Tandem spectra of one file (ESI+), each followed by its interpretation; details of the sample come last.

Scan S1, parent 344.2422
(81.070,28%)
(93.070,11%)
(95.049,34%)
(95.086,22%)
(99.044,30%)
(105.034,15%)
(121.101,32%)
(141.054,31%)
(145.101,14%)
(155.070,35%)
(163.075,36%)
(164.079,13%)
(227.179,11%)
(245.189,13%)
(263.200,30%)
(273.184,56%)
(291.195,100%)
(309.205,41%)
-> C18H34NO5+; most likely C18H30O5 as [M+NH4]+. No structure assigned. RT 5.1 min.
Peak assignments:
81.070 = C6H9+
93.070 = C7H9+
95.049 = C6H7O+
95.086 = C7H11+
99.044 = C5H7O2+
105.034 = C7H5O+
121.101 = C9H13+
141.054 = C7H9O3+
145.101 = C11H13+ (C7H21NO5 lost)
155.070 = C8H11O3+ (C10H23NO2 lost)
163.075 = C10H11O2+ (C8H23NO3 lost)
227.179 = C17H23+ (CH11NO5 lost)
263.200 = C17H27O2+ (CH7NO3 lost)
273.184 = C18H25O2+ (H9NO3 lost)
291.195 = C18H27O3+ (2 H2O + NH3 lost)
309.205 = C18H29O4+ (H2O + NH3 lost)

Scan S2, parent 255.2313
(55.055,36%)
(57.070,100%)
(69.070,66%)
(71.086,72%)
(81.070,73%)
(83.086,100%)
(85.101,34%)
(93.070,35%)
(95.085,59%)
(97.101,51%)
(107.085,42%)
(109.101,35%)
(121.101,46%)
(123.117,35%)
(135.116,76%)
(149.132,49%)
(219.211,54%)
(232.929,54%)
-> Composition C16H31O2+; not identified further. Class: Fatty Acyls. RT 6.0 min.
Peak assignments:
55.055 = C4H7+
57.070 = C4H9+ (C12H22O2 lost)
69.070 = C5H9+ (C11H22O2 lost)
71.086 = C5H11+ (C11H20O2 lost)
81.070 = C6H9+ (C10H22O2 lost)
83.086 = C6H11+ (C10H20O2 lost)
85.101 = C6H13+ (C10H18O2 lost)
93.070 = C7H9+ (C9H22O2 lost)
95.085 = C7H11+ (C9H20O2 lost)
97.101 = C7H13+ (C9H18O2 lost)
107.085 = C8H11+ (C8H20O2 lost)
109.101 = C8H13+ (C8H18O2 lost)
121.101 = C9H13+ (C7H18O2 lost)
123.117 = C9H15+ (C7H16O2 lost)
135.116 = C10H15+ (C6H16O2 lost)
219.211 = C16H27+ (2 H2O lost)

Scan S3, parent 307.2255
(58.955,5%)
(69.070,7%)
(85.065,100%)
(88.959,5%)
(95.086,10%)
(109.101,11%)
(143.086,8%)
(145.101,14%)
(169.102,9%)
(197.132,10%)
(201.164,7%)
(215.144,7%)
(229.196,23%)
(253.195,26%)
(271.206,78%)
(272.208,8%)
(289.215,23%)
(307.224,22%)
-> Composition C19H31O3+; not identified further. RT 5.4 min.
Peak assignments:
69.070 = C5H9+
85.065 = C5H9O+
95.086 = C7H11+
109.101 = C8H13+ (C11H18O3 lost)
143.086 = C11H11+ (C8H20O3 lost)
145.101 = C11H13+ (C8H18O3 lost)
201.164 = C15H21+ (C4H10O3 lost)
229.196 = C17H25+ (C2H6O3 lost)
253.195 = C19H25+ (3 H2O lost)
271.206 = C19H27O+ (2 H2O lost)
289.215 = C19H29O2+ (H2O lost)
307.224 = precursor

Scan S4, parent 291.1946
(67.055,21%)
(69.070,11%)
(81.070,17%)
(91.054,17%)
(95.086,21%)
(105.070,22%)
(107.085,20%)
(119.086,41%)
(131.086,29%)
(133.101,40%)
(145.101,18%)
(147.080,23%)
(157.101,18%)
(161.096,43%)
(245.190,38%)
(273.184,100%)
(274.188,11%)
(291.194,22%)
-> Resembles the [M+H-H2O]+ spectrum of Prostaglandin A1 (CCCCCC(O)C=CC1C=CC(=O)C1CCCCCCC(=O)O, m/z 319.2268); the precursor differs by -C2H4. Ion formula C18H27O3+. The link is tentative. RT 4.5 min.
Peak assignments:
67.055 = C5H7+
69.070 = C5H9+
81.070 = C6H9+
91.054 = C7H7+
95.086 = C7H11+ (C11H16O3 lost)
105.070 = C8H9+ (C10H18O3 lost)
107.085 = C8H11+ (C10H16O3 lost)
119.086 = C9H11+ (C9H16O3 lost)
131.086 = C10H11+ (C8H16O3 lost)
133.101 = C10H13+ (C8H14O3 lost)
145.101 = C11H13+ (C7H14O3 lost)
147.080 = C10H11O+ (C8H16O2 lost)
157.101 = C12H13+ (C6H14O3 lost)
161.096 = C11H13O+ (C7H14O2 lost)
245.190 = C17H25O+ (CH2O2 lost)
273.184 = C18H25O2+ (H2O lost)
291.194 = precursor

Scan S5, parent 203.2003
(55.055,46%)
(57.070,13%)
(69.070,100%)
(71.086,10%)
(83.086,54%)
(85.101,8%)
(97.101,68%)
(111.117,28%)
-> C12H27O2+; most likely C12H26O2 as [M+H]+. No structure assigned. RT 4.8 min.
Peak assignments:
55.055 = C4H7+ (C8H20O2 lost)
57.070 = C4H9+ (C8H18O2 lost)
69.070 = C5H9+ (C7H18O2 lost)
71.086 = C5H11+ (C7H16O2 lost)
83.086 = C6H11+ (C6H16O2 lost)
85.101 = C6H13+ (C6H14O2 lost)
97.101 = C7H13+ (C5H14O2 lost)
111.117 = C8H15+ (C4H12O2 lost)

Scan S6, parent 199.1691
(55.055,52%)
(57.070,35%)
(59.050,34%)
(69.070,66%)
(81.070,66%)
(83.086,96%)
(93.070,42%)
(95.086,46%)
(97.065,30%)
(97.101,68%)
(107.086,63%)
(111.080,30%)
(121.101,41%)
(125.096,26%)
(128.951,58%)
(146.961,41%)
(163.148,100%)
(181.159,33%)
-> Composition C12H23O2+; not identified further. RT 4.6 min.
Peak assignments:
55.055 = C4H7+ (C8H16O2 lost)
57.070 = C4H9+ (C8H14O2 lost)
59.050 = C3H7O+ (C9H16O lost)
69.070 = C5H9+ (C7H14O2 lost)
81.070 = C6H9+ (C6H14O2 lost)
83.086 = C6H11+ (C6H12O2 lost)
93.070 = C7H9+ (C5H14O2 lost)
95.086 = C7H11+ (C5H12O2 lost)
97.065 = C6H9O+ (C6H14O lost)
97.101 = C7H13+ (C5H10O2 lost)
107.086 = C8H11+ (C4H12O2 lost)
111.080 = C7H11O+ (C5H12O lost)
121.101 = C9H13+ (C3H10O2 lost)
125.096 = C8H13O+ (C4H10O lost)
163.148 = C12H19+ (2 H2O lost)
181.159 = C12H21O+ (H2O lost)

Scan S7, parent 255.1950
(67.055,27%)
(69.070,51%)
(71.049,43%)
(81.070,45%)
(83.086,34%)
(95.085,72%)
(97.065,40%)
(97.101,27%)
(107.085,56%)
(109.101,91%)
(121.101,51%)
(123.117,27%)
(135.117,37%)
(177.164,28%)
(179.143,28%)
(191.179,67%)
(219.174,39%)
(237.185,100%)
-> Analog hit: 8-hydroxy-8-(3-octyloxiran-2-yl)octanoic acid | CCCCCCCCC1OC1C(O)CCCCCCC(=O)O | [M+H-H2O]+ | delta -42.0470 | -C3H6. Ion formula C15H27O3+. The link is tentative. RT 5.1 min.
Peak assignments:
67.055 = C5H7+ (C10H20O3 lost)
69.070 = C5H9+ (C10H18O3 lost)
81.070 = C6H9+ (C9H18O3 lost)
83.086 = C6H11+ (C9H16O3 lost)
95.085 = C7H11+ (C8H16O3 lost)
97.065 = C6H9O+ (C9H18O2 lost)
97.101 = C7H13+ (C8H14O3 lost)
107.085 = C8H11+ (C7H16O3 lost)
109.101 = C8H13+ (C7H14O3 lost)
121.101 = C9H13+ (C6H14O3 lost)
123.117 = C9H15+ (C6H12O3 lost)
135.117 = C10H15+ (C5H12O3 lost)
179.143 = C12H19O+ (C3H8O2 lost)
191.179 = C14H23+ (CH2O2 + H2O lost)
219.174 = C15H23O+ (2 H2O lost)
237.185 = C15H25O2+ (H2O lost)

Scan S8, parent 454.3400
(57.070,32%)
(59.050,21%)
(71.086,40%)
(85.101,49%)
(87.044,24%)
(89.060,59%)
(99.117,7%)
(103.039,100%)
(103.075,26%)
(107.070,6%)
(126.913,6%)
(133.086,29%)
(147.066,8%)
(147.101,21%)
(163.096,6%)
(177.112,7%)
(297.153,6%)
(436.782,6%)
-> C22H48NO8+; most likely C22H44O8 as [M+NH4]+. No structure assigned. Class: Carboxylic acids and derivatives. RT 6.0 min.
Peak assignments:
57.070 = C4H9+
59.050 = C3H7O+
71.086 = C5H11+
85.101 = C6H13+
87.044 = C4H7O2+
89.060 = C4H9O2+
99.117 = C7H15+
103.039 = C4H7O3+
103.075 = C5H11O2+
107.070 = C4H11O3+
133.086 = C6H13O3+
147.066 = C6H11O4+
147.101 = C7H15O3+
163.096 = C7H15O4+
177.112 = C8H17O4+
297.153 = C12H25O8+ (C10H23N lost)
Ranked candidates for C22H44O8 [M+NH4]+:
CCCCCCCCCCOCCOCCOCCOCCOCCOCC(=O)O (24%)
not listed (76%)

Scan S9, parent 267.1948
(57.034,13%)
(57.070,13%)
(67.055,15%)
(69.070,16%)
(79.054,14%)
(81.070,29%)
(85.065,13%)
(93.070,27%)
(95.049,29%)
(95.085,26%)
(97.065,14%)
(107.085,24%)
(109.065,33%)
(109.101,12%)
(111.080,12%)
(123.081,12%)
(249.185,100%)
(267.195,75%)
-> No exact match. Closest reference: FA 18:2;O3 ([M+H-2H2O]+ 293.2111), shifted by -26.0157 (-C2H2). That gives C16H27O3+. The formula is firmer than the structure. RT 5.1 min.
Peak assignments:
57.070 = C4H9+
67.055 = C5H7+
69.070 = C5H9+ (C11H18O3 lost)
79.054 = C6H7+ (C10H20O3 lost)
81.070 = C6H9+ (C10H18O3 lost)
93.070 = C7H9+ (C9H18O3 lost)
95.049 = C6H7O+ (C10H20O2 lost)
95.085 = C7H11+ (C9H16O3 lost)
97.065 = C6H9O+ (C10H18O2 lost)
107.085 = C8H11+ (C8H16O3 lost)
109.065 = C7H9O+ (C9H18O2 lost)
109.101 = C8H13+ (C8H14O3 lost)
111.080 = C7H11O+ (C9H16O2 lost)
123.081 = C8H11O+ (C8H16O2 lost)
249.185 = C16H25O2+ (H2O lost)
267.195 = precursor

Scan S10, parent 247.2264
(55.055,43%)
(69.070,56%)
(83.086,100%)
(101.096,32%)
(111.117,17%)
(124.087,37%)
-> C14H31O3+; most likely C14H30O3 as [M+H]+. No structure assigned. RT 4.5 min.
Peak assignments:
55.055 = C4H7+ (C10H24O3 lost)
69.070 = C5H9+ (C9H22O3 lost)
83.086 = C6H11+ (C8H20O3 lost)
101.096 = C6H13O+ (C8H18O2 lost)
111.117 = C8H15+ (C6H16O3 lost)

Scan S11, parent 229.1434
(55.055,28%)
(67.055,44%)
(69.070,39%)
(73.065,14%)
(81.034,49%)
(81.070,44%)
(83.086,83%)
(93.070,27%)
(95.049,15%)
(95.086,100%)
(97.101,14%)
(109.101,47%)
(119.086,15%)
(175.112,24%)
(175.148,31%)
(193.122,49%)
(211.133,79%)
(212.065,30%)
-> C12H21O4+; most likely C12H20O4 as [M+H]+. No structure assigned. RT 4.7 min.
Peak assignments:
55.055 = C4H7+ (C8H14O4 lost)
67.055 = C5H7+ (C7H14O4 lost)
69.070 = C5H9+ (C7H12O4 lost)
73.065 = C4H9O+ (C8H12O3 lost)
81.034 = C5H5O+ (C7H16O3 lost)
81.070 = C6H9+ (C6H12O4 lost)
83.086 = C6H11+ (C6H10O4 lost)
93.070 = C7H9+ (C5H12O4 lost)
95.049 = C6H7O+ (C6H14O3 lost)
95.086 = C7H11+ (C5H10O4 lost)
97.101 = C7H13+ (C5H8O4 lost)
109.101 = C8H13+ (C4H8O4 lost)
119.086 = C9H11+ (C3H10O4 lost)
175.112 = C12H15O+ (3 H2O lost)
193.122 = C12H17O2+ (2 H2O lost)
211.133 = C12H19O3+ (H2O lost)
Ranked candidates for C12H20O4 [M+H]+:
9,12-Dioxo-dodecanoic acid, O=CCCC(=O)CCCCCCCC(=O)O (17%)
7-(3-hydroxy-6-oxabicyclo[3.1.0]hexan-2-yl)heptanoic acid, O=C(O)CCCCCCC1C(O)CC2OC21 (4%)
not listed (79%)

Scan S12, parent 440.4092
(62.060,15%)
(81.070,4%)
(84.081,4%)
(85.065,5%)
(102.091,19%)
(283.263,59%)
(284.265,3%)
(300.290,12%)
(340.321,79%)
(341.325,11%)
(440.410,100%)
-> C27H54NO3+; most likely C27H53NO3 as [M+H]+. No structure assigned. Class: Fatty Acyls. RT 6.8 min.
Peak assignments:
62.060 = C2H8NO+
81.070 = C6H9+
84.081 = C5H10N+
85.065 = C5H9O+
102.091 = C5H12NO+
283.263 = C18H35O2+ (C9H19NO lost)
300.290 = C18H38NO2+ (C9H16O lost)
340.321 = C21H42NO2+ (C6H12O lost)
440.410 = precursor
Ranked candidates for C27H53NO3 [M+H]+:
CCCCCCCCCCCCCCCC(=O)OCCN1C(C)(C)CC(O)CC1(C)C (in silico) (20%)
not listed (80%)

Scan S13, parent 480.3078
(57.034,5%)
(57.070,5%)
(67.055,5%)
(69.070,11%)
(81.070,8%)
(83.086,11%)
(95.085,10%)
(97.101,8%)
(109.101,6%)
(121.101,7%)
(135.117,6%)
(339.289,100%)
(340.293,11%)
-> Fragments are those of a lysophosphatidylethanolamine. Mass fits LPE 18:1, C23H46NO7P, as [M+H]+. RT 6.2 min.
Peak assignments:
57.034 = C3H5O+
57.070 = C4H9+
67.055 = C5H7+
69.070 = C5H9+
81.070 = C6H9+
83.086 = C6H11+
95.085 = C7H11+
97.101 = C7H13+
109.101 = C8H13+
121.101 = C9H13+
135.117 = C10H15+
339.289 = C21H39O3+ (C2H8NO4P lost)

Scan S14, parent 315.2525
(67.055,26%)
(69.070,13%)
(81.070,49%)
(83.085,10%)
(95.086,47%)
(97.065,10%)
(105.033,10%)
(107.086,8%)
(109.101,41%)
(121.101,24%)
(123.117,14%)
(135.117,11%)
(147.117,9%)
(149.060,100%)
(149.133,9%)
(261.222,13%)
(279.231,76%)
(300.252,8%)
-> Level 3: C18H34O4 | [M+H]+ | FA 18:1;O2 or isomer. The isomer 8-hydroxy-8-(3-octyloxiran-2-yl)octanoic acid fits about as well. (fatty acid). RT 5.3 min.
Peak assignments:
67.055 = C5H7+
69.070 = C5H9+
81.070 = C6H9+
83.085 = C6H11+
95.086 = C7H11+
105.033 = C7H5O+
107.086 = C8H11+
109.101 = C8H13+
121.101 = C9H13+ (C9H22O4 lost)
123.117 = C9H15+ (C9H20O4 lost)
135.117 = C10H15+ (C8H20O4 lost)
147.117 = C11H15+ (C7H20O4 lost)
149.133 = C11H17+ (C7H18O4 lost)
261.222 = C18H29O+ (3 H2O lost)
279.231 = C18H31O2+ (2 H2O lost)

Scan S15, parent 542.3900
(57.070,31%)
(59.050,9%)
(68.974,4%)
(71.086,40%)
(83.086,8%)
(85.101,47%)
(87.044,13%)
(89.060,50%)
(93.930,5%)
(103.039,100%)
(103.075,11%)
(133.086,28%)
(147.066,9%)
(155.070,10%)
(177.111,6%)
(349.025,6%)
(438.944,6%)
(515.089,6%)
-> C26H56NO10+; most likely C26H52O10 as [M+NH4]+. No structure assigned. Class: Carboxylic acids and derivatives. RT 6.0 min.
Peak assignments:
57.070 = C4H9+
59.050 = C3H7O+
71.086 = C5H11+
83.086 = C6H11+
85.101 = C6H13+
87.044 = C4H7O2+
89.060 = C4H9O2+
103.039 = C4H7O3+
103.075 = C5H11O2+
133.086 = C6H13O3+
147.066 = C6H11O4+
155.070 = C8H11O3+
Ranked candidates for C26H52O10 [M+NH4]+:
CCCCCCCCCCOCCOCCOCCOCCOCCOCCOCCOCC(=O)O (50%)
CCCCCCOCCOCCOCCOCCOCCOCCOCCOCC(=O)OC(C)(C)C (18%)
not listed (32%)

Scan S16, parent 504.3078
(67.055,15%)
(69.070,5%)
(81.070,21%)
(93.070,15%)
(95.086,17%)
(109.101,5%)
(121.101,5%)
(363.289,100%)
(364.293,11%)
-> LPE 20:3, C25H46NO7P, [M+H]+; lysophosphatidylethanolamine by its class-specific fragments. RT 6.1 min.
Peak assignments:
67.055 = C5H7+
69.070 = C5H9+
81.070 = C6H9+
93.070 = C7H9+
95.086 = C7H11+
109.101 = C8H13+
121.101 = C9H13+
363.289 = C23H39O3+ (C2H8NO4P lost)

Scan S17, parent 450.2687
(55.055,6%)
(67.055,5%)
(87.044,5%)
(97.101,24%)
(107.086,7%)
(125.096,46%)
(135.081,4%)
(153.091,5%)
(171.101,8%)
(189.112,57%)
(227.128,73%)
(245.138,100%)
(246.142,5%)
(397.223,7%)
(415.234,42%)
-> Ion formula probably C21H40NO9+. RT 4.6 min.
Peak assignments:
55.055 = C4H7+
67.055 = C5H7+
87.044 = C4H7O2+
97.101 = C7H13+
107.086 = C8H11+
125.096 = C8H13O+
135.081 = C9H11O+
153.091 = C9H13O2+
171.101 = C9H15O3+
189.112 = C9H17O4+
227.128 = C12H19O4+
245.138 = C12H21O5+
397.223 = C21H33O7+ (2 H2O + NH3 lost)
415.234 = C21H35O8+ (H2O + NH3 lost)

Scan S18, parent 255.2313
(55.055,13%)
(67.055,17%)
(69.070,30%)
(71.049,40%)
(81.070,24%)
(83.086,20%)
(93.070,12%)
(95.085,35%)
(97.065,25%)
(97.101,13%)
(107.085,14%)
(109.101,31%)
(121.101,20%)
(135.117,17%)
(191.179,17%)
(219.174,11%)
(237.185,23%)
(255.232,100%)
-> Composition C16H31O2+; not identified further. RT 5.1 min.
Peak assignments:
55.055 = C4H7+
67.055 = C5H7+ (C11H24O2 lost)
69.070 = C5H9+ (C11H22O2 lost)
71.049 = C4H7O+ (C12H24O lost)
81.070 = C6H9+ (C10H22O2 lost)
83.086 = C6H11+ (C10H20O2 lost)
93.070 = C7H9+ (C9H22O2 lost)
95.085 = C7H11+ (C9H20O2 lost)
97.065 = C6H9O+ (C10H22O lost)
97.101 = C7H13+ (C9H18O2 lost)
107.085 = C8H11+ (C8H20O2 lost)
109.101 = C8H13+ (C8H18O2 lost)
121.101 = C9H13+ (C7H18O2 lost)
135.117 = C10H15+ (C6H16O2 lost)
191.179 = C14H23+ (C2H8O2 lost)
255.232 = precursor

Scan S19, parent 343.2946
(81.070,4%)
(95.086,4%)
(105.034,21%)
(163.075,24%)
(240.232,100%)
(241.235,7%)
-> Composition C19H39N2O3+; not identified further. Class: Carboxylic acids and derivatives. RT 4.9 min.
Peak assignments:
81.070 = C6H9+
95.086 = C7H11+
105.034 = C7H5O+
163.075 = C10H11O2+ (C9H28N2O lost)
240.232 = C15H30NO+ (C4H9NO2 lost)

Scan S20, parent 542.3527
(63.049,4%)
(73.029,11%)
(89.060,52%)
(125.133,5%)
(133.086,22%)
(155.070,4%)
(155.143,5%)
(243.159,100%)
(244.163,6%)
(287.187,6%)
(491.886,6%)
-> C25H52NO11+; most likely C25H48O11 as [M+NH4]+. No structure assigned. RT 4.6 min.
Peak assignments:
73.029 = C3H5O2+
89.060 = C4H9O2+
125.133 = C9H17+
133.086 = C6H13O3+
155.070 = C8H11O3+
155.143 = C10H19O+
243.159 = C13H23O4+
Ranked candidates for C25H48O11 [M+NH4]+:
O=C(O)CCCCCCCCCC(=O)OCCOCCOCCOCCOCCOCCOCCO (in silico) (16%)
not listed (84%)

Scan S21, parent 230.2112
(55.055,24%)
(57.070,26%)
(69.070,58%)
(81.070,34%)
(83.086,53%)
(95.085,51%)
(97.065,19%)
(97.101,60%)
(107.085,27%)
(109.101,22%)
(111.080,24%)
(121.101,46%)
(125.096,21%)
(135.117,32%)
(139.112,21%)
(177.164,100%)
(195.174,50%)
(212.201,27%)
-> Composition C13H28NO2+; not identified further. Class: Fatty Acyls. RT 4.5 min.
Peak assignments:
55.055 = C4H7+ (C9H21NO2 lost)
57.070 = C4H9+ (C9H19NO2 lost)
69.070 = C5H9+ (C8H19NO2 lost)
81.070 = C6H9+ (C7H19NO2 lost)
83.086 = C6H11+ (C7H17NO2 lost)
95.085 = C7H11+ (C6H17NO2 lost)
97.065 = C6H9O+ (C7H19NO lost)
97.101 = C7H13+ (C6H15NO2 lost)
107.085 = C8H11+ (C5H17NO2 lost)
109.101 = C8H13+ (C5H15NO2 lost)
111.080 = C7H11O+ (C6H17NO lost)
121.101 = C9H13+ (C4H15NO2 lost)
125.096 = C8H13O+ (C5H15NO lost)
135.117 = C10H15+ (C3H13NO2 lost)
177.164 = C13H21+ (2 H2O + NH3 lost)
195.174 = C13H23O+ (H2O + NH3 lost)
212.201 = C13H26NO+ (H2O lost)

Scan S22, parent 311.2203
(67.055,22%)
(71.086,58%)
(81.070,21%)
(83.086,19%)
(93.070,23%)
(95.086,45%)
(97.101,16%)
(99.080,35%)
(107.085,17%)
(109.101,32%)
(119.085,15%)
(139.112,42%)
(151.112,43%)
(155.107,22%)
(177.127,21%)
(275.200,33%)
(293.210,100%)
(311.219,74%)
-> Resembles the [M+H]+ spectrum of FA 18:2;O (m/z 297.2424); the precursor differs by +O -H2. Formula C18H30O4, [M+H]+. Treat the relationship as a lead only. RT 4.7 min.
Peak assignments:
67.055 = C5H7+
71.086 = C5H11+
81.070 = C6H9+
83.086 = C6H11+
93.070 = C7H9+
95.086 = C7H11+
97.101 = C7H13+
99.080 = C6H11O+
107.085 = C8H11+
109.101 = C8H13+
119.085 = C9H11+ (C9H20O4 lost)
151.112 = C10H15O+ (C8H16O3 lost)
177.127 = C12H17O+ (C6H14O3 lost)
275.200 = C18H27O2+ (2 H2O lost)
293.210 = C18H29O3+ (H2O lost)
311.219 = precursor

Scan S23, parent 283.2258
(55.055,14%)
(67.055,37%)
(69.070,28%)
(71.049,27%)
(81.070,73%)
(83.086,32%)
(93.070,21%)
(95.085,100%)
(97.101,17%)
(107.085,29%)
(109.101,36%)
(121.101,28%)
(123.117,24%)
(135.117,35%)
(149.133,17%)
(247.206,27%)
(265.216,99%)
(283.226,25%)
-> Level 3: related to FA 16:1, with +CO (+27.9949 Da). Likely C17H30O3, observed as [M+H]+. The scaffold is a hypothesis. RT 5.2 min.
Peak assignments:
55.055 = C4H7+
67.055 = C5H7+
69.070 = C5H9+
71.049 = C4H7O+
81.070 = C6H9+
83.086 = C6H11+
93.070 = C7H9+ (C10H22O3 lost)
95.085 = C7H11+ (C10H20O3 lost)
97.101 = C7H13+ (C10H18O3 lost)
107.085 = C8H11+ (C9H20O3 lost)
109.101 = C8H13+ (C9H18O3 lost)
121.101 = C9H13+ (C8H18O3 lost)
123.117 = C9H15+ (C8H16O3 lost)
135.117 = C10H15+ (C7H16O3 lost)
149.133 = C11H17+ (C6H14O3 lost)
247.206 = C17H27O+ (2 H2O lost)
265.216 = C17H29O2+ (H2O lost)
283.226 = precursor

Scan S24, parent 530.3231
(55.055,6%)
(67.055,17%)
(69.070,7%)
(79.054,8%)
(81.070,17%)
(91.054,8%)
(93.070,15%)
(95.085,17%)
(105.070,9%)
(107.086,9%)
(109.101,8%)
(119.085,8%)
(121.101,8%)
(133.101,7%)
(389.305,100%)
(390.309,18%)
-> Level 3: LPE 22:4 | C27H48NO7P | [M+H]+. Double-bond position and branching are not determined. RT 6.3 min.
Peak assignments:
55.055 = C4H7+
67.055 = C5H7+
69.070 = C5H9+
79.054 = C6H7+
81.070 = C6H9+
91.054 = C7H7+
93.070 = C7H9+
95.085 = C7H11+
105.070 = C8H9+
107.086 = C8H11+
109.101 = C8H13+
119.085 = C9H11+
121.101 = C9H13+
133.101 = C10H13+
389.305 = C25H41O3+ (C2H8NO4P lost)

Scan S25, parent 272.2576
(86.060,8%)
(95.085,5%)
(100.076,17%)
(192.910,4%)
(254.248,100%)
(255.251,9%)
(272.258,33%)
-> C16H34NO2+; most likely C16H33NO2 as [M+H]+. No structure assigned. RT 5.1 min.
Peak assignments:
86.060 = C4H8NO+ (C12H26O lost)
95.085 = C7H11+ (C9H23NO2 lost)
100.076 = C5H10NO+ (C11H24O lost)
254.248 = C16H32NO+ (H2O lost)
272.258 = precursor
Ranked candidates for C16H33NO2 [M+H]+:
CCCCCCCCCCCCN1CCOC(O)C1 (in silico) (11%)
not listed (89%)

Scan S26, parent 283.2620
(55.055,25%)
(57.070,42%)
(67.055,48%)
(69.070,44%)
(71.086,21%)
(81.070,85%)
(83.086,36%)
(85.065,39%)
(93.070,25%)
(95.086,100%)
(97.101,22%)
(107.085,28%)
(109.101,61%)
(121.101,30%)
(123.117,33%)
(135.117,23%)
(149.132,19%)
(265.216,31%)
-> C18H35O2+; most likely C18H34O2 as [M+H]+. No structure assigned. RT 5.2 min.
Peak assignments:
55.055 = C4H7+
57.070 = C4H9+
67.055 = C5H7+
69.070 = C5H9+
71.086 = C5H11+
81.070 = C6H9+
83.086 = C6H11+
85.065 = C5H9O+ (C13H26O lost)
93.070 = C7H9+ (C11H26O2 lost)
95.086 = C7H11+ (C11H24O2 lost)
97.101 = C7H13+ (C11H22O2 lost)
107.085 = C8H11+ (C10H24O2 lost)
109.101 = C8H13+ (C10H22O2 lost)
121.101 = C9H13+ (C9H22O2 lost)
123.117 = C9H15+ (C9H20O2 lost)
135.117 = C10H15+ (C8H20O2 lost)
149.132 = C11H17+ (C7H18O2 lost)

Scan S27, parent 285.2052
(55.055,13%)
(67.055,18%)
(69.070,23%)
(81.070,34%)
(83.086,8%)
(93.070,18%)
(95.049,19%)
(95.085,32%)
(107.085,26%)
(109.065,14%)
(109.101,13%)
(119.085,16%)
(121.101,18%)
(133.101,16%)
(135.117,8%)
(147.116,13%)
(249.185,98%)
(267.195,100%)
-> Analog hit: FA 18:2;O3 | [M+H-H2O]+ | delta -26.0157 | -C2H2. Ion formula C16H29O4+. Treat the relationship as a lead only. RT 5.1 min.
Peak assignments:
55.055 = C4H7+
67.055 = C5H7+
69.070 = C5H9+
81.070 = C6H9+
83.086 = C6H11+
93.070 = C7H9+ (C9H20O4 lost)
95.049 = C6H7O+ (C10H22O3 lost)
95.085 = C7H11+ (C9H18O4 lost)
107.085 = C8H11+ (C8H18O4 lost)
109.065 = C7H9O+ (C9H20O3 lost)
109.101 = C8H13+ (C8H16O4 lost)
119.085 = C9H11+ (C7H18O4 lost)
121.101 = C9H13+ (C7H16O4 lost)
133.101 = C10H13+ (C6H16O4 lost)
135.117 = C10H15+ (C6H14O4 lost)
147.116 = C11H15+ (C5H14O4 lost)
249.185 = C16H25O2+ (2 H2O lost)
267.195 = C16H27O3+ (H2O lost)

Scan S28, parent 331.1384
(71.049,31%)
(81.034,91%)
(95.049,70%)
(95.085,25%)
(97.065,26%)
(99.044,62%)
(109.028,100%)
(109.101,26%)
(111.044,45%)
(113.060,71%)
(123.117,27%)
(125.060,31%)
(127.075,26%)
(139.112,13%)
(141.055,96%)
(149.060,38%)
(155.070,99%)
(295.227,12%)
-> Ion formula probably C15H23O8+. RT 5.4 min.
Peak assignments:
71.049 = C4H7O+
81.034 = C5H5O+
95.049 = C6H7O+
95.085 = C7H11+
97.065 = C6H9O+
99.044 = C5H7O2+
109.028 = C6H5O2+
109.101 = C8H13+
111.044 = C6H7O2+
113.060 = C6H9O2+
123.117 = C9H15+
125.060 = C7H9O2+
127.075 = C7H11O2+
139.112 = C9H15O+ (C6H8O7 lost)
141.055 = C7H9O3+ (C8H14O5 lost)
149.060 = C9H9O2+ (C6H14O6 lost)
155.070 = C8H11O3+ (C7H12O5 lost)

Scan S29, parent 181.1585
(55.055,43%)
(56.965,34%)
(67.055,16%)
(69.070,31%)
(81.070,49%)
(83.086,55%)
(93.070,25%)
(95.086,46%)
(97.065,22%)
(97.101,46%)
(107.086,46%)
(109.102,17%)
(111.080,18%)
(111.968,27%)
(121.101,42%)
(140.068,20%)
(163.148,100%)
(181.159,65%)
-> Composition C12H21O+; not identified further. RT 4.7 min.
Peak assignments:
55.055 = C4H7+ (C8H14O lost)
67.055 = C5H7+ (C7H14O lost)
69.070 = C5H9+ (C7H12O lost)
81.070 = C6H9+ (C6H12O lost)
83.086 = C6H11+ (C6H10O lost)
93.070 = C7H9+ (C5H12O lost)
95.086 = C7H11+ (C5H10O lost)
97.065 = C6H9O+ (C6H12 lost)
97.101 = C7H13+ (C5H8O lost)
107.086 = C8H11+ (C4H10O lost)
109.102 = C8H13+ (C4H8O lost)
111.080 = C7H11O+ (C5H10 lost)
121.101 = C9H13+ (C3H8O lost)
163.148 = C12H19+ (H2O lost)
181.159 = precursor

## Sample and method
Organism or sample type: Homo sapiens
MS platform: Q Exactive
Preparation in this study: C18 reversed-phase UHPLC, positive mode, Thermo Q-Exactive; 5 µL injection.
Sample metadata: time: 16:00; method: C18 reversed-phase, positive mode, Q Exactive
Dataset: SEED - - part 1 Jan 2018
Tags: SEED, Human
